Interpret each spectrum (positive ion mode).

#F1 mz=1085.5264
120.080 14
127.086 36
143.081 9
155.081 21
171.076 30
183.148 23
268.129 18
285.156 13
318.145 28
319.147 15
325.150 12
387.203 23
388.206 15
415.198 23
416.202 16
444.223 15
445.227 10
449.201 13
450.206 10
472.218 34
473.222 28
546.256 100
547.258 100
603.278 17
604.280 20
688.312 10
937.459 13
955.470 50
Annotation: Unassigned. It comes off at 3.9 min.

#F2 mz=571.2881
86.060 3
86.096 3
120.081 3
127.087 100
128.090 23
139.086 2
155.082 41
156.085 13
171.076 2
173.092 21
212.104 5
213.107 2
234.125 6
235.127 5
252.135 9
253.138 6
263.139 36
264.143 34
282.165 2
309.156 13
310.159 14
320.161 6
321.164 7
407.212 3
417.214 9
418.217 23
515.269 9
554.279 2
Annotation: Ion C28H39N6O7+, likely [M+H]+ of C28H38N6O7; structure open. (p = 1.00). It comes off at 3.9 min.
Fragment ions: 173.092 C7H13N2O3+; 212.104 C9H14N3O3+; 234.125 C12H16N3O2+; 252.135 C12H18N3O3+; 263.139 C14H19N2O3+; 309.156 C14H21N4O4+; 310.159 C23H20N+; 320.161 C16H22N3O4+; 417.214 C21H29N4O5+; 418.217 C16H30N6O7+•
Possible structures for C28H38N6O7 [M+H]+ (probability): NCC(=O)N1CCCC1C(=O)N1CCCC1C(=O)NCC(=O)N1CCCC1C(=O)NC(Cc1ccccc1)C(=O)O (in silico) 11%; other 89%

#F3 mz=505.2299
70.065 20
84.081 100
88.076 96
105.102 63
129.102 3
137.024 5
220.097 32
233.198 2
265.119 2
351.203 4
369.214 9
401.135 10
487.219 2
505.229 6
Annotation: Ion C24H33N4O8+, likely [M+H]+ of C24H32N4O8; structure open. Class: Benzene and substituted derivatives. (p = 0.98). It comes off at 3.9 min.
Fragment ions: 70.065 C4H8N+; 84.081 C5H10N+; 88.076 C4H10NO+; 105.102 C4H13N2O+; 137.024 C7H5O3+; 220.097 C12H14NO3+; 369.214 C17H29N4O5+; 401.135 C20H21N2O7+; 505.229 C24H33N4O8+ precursor

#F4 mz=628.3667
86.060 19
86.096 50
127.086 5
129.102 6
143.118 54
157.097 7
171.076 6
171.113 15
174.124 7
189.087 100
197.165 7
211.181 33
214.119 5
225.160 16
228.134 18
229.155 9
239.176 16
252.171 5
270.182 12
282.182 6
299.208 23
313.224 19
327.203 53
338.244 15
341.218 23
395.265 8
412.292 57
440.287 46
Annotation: Ion C28H50N7O9+, likely [M+H]+ of C28H49N7O9; structure open. (p = 0.96). It comes off at 3.9 min.
Fragment ions: 86.060 C4H8NO+; 86.096 C5H12N+; 129.102 C6H13N2O+; 143.118 C7H15N2O+; 157.097 C7H13N2O2+; 171.076 C7H11N2O3+; 171.113 C8H15N2O2+; 174.124 C7H16N3O2+; 189.087 C7H13N2O4+; 197.165 C11H21N2O+; 211.181 C12H23N2O+; 214.119 C9H16N3O3+; 225.160 C12H21N2O2+; 228.134 C10H18N3O3+; 229.155 C11H21N2O3+; 239.176 C13H23N2O2+; 252.171 C13H22N3O2+; 270.182 C13H24N3O3+; 282.182 C14H24N3O3+; 299.208 C14H27N4O3+; 313.224 C15H29N4O3+; 338.244 C18H32N3O3+

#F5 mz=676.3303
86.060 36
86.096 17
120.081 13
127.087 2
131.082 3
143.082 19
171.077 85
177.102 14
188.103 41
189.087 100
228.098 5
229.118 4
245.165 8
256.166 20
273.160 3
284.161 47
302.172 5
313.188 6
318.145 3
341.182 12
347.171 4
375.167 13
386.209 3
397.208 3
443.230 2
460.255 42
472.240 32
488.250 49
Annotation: Ion C31H46N7O10+, likely [M+H]+ of C31H45N7O10; structure open. Class: Carboxylic acids and derivatives. (p = 0.99). It comes off at 3.9 min.
Fragment ions: 86.060 C4H8NO+; 86.096 C5H12N+; 120.081 C8H10N+; 143.082 C6H11N2O2+; 171.077 C7H11N2O3+; 177.102 C10H13N2O+; 188.103 C7H14N3O3+; 189.087 C7H13N2O4+; 228.098 C9H14N3O4+; 245.165 C15H21N2O+; 256.166 C12H22N3O3+; 313.188 C14H25N4O4+; 375.167 C18H23N4O5+; 472.240 C20H34N5O8+

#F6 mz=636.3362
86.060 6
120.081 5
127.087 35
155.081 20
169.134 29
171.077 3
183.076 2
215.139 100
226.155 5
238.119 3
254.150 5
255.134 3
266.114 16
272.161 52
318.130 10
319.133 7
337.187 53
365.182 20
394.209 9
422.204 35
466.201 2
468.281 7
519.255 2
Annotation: Ion C29H46N7O9+, likely [M+H]+ of C29H45N7O9; structure open. Class: Polypeptides. (p = 0.96). It comes off at 3.9 min.
Fragment ions: 86.060 C4H8NO+; 120.081 C8H10N+; 169.134 C9H17N2O+; 215.139 C10H19N2O3+; 226.155 C11H20N3O2+; 254.150 C12H20N3O3+; 266.114 C12H16N3O4+; 319.133 C21H19O3+; 422.204 C19H28N5O6+; 468.281 C22H38N5O6+
Possible structures for C29H45N7O9 [M+H]+ (probability): CC(C)C(NC(=O)C1CCCN1C(=O)CNC(=O)C(NC(=O)C1CCCN1C(=O)CNC(=O)C1CCC(=O)N1)C(C)C)C(=O)O (in silico) 15%; other 85%

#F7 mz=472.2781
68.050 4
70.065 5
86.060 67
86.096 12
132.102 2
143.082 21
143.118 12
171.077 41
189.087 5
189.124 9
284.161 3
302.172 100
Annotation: Ion C21H38N5O7+, likely [M+H]+ of C21H37N5O7; structure open. Class: Carboxylic acids and derivatives. (p = 0.97). It comes off at 3.9 min.
Fragment ions: 68.050 C4H6N+; 70.065 C4H8N+; 86.060 C4H8NO+; 86.096 C5H12N+; 143.082 C6H11N2O2+; 143.118 C7H15N2O+; 171.077 C7H11N2O3+; 189.087 C7H13N2O4+; 189.124 C8H17N2O3+; 302.172 C13H24N3O5+

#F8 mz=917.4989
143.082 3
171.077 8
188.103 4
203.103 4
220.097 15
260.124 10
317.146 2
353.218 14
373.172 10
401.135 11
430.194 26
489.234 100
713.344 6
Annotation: Unassigned. It comes off at 4.0 min.

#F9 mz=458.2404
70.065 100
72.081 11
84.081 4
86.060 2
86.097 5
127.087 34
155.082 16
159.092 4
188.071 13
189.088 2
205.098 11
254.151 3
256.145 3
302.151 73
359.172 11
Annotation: Ion C23H32N5O5+, likely [M+H]+ of C23H31N5O5; structure open. Class: Polypeptides. (p = 1.00). It comes off at 4.0 min.
Fragment ions: 70.065 C4H8N+; 72.081 C4H10N+; 84.081 C5H10N+; 86.097 C5H12N+; 159.092 C10H11N2+; 188.071 C11H10NO2+; 205.098 C11H13N2O2+; 302.151 C16H20N3O3+; 359.172 C18H23N4O4+ (loss of C5H9NO)
Possible structures for C23H31N5O5 [M+H]+ (probability): CC(C)C(N)C(=O)NCC(=O)N1CCCC1C(=O)NC(Cc1c[nH]c2ccccc12)C(=O)O (in silico) 20%; other 80%

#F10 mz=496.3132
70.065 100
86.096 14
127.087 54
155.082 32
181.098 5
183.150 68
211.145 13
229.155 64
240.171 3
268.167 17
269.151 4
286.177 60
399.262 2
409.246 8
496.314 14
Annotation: Ion C24H42N5O6+, likely [M+H]+ of C24H41N5O6; structure open. Class: Polypeptides. (p = 0.99). It comes off at 4.0 min.
Fragment ions: 70.065 C4H8N+; 86.096 C5H12N+; 181.098 C9H13N2O2+; 183.150 C10H19N2O+; 211.145 C11H19N2O2+; 229.155 C11H21N2O3+; 268.167 C13H22N3O3+; 269.151 C13H21N2O4+; 286.177 C13H24N3O4+; 496.314 C24H42N5O6+ precursor

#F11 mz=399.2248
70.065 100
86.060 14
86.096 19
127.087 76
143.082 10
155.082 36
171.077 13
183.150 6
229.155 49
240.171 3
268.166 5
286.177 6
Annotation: Ion C18H31N4O6+, likely [M+H]+ of C18H30N4O6; structure open. (p = 0.99). It comes off at 4.0 min.
Fragment ions: 70.065 C4H8N+; 86.060 C4H8NO+; 86.096 C5H12N+; 143.082 C6H11N2O2+; 171.077 C7H11N2O3+; 183.150 C10H19N2O+; 229.155 C11H21N2O3+; 268.166 C13H22N3O3+; 286.177 C13H24N3O4+

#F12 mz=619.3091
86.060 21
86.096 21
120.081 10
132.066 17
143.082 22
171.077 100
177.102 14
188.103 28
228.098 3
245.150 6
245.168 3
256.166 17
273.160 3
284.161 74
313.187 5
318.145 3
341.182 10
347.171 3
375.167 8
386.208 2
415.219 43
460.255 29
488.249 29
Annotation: Ion C29H43N6O9+, likely [M+H]+ of C29H42N6O9; structure open. Class: Carboxylic acids and derivatives. (p = 1.00). It comes off at 4.0 min.
Fragment ions: 86.060 C4H8NO+; 86.096 C5H12N+; 120.081 C8H10N+; 132.066 C5H10NO3+; 143.082 C6H11N2O2+; 171.077 C7H11N2O3+; 177.102 C10H13N2O+; 188.103 C7H14N3O3+; 245.150 C11H21N2O4+; 256.166 C12H22N3O3+; 284.161 C13H22N3O4+; 313.187 C14H25N4O4+; 415.219 C18H31N4O7+; 488.249 C24H34N5O6+
Possible structures for C29H42N6O9 [M+H]+ (probability): CC(C)CC(NC(=O)CNC(=O)C1CC(O)CN1C(=O)C(Cc1ccccc1)NC(=O)CN)C(=O)N1CC(O)CC1C(=O)O (in silico) 12%; CCC(C)C(NC(=O)CNC(=O)C1CC(O)CN1C(=O)C(Cc1ccccc1)NC(=O)CN)C(=O)N1CC(O)CC1C(=O)O (in silico) 3%; other 85%

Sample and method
Organism: Burkholderia
Instrument: Orbitrap ID-X
Study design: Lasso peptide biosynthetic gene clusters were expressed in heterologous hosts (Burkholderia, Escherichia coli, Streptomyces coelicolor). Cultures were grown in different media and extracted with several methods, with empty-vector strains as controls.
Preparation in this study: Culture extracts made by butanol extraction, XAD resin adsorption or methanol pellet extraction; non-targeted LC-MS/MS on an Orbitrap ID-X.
Run details: method: Orbitrap ID-X LC-MS/MS; medium: 2S4G; extract: XAD resin
Dataset: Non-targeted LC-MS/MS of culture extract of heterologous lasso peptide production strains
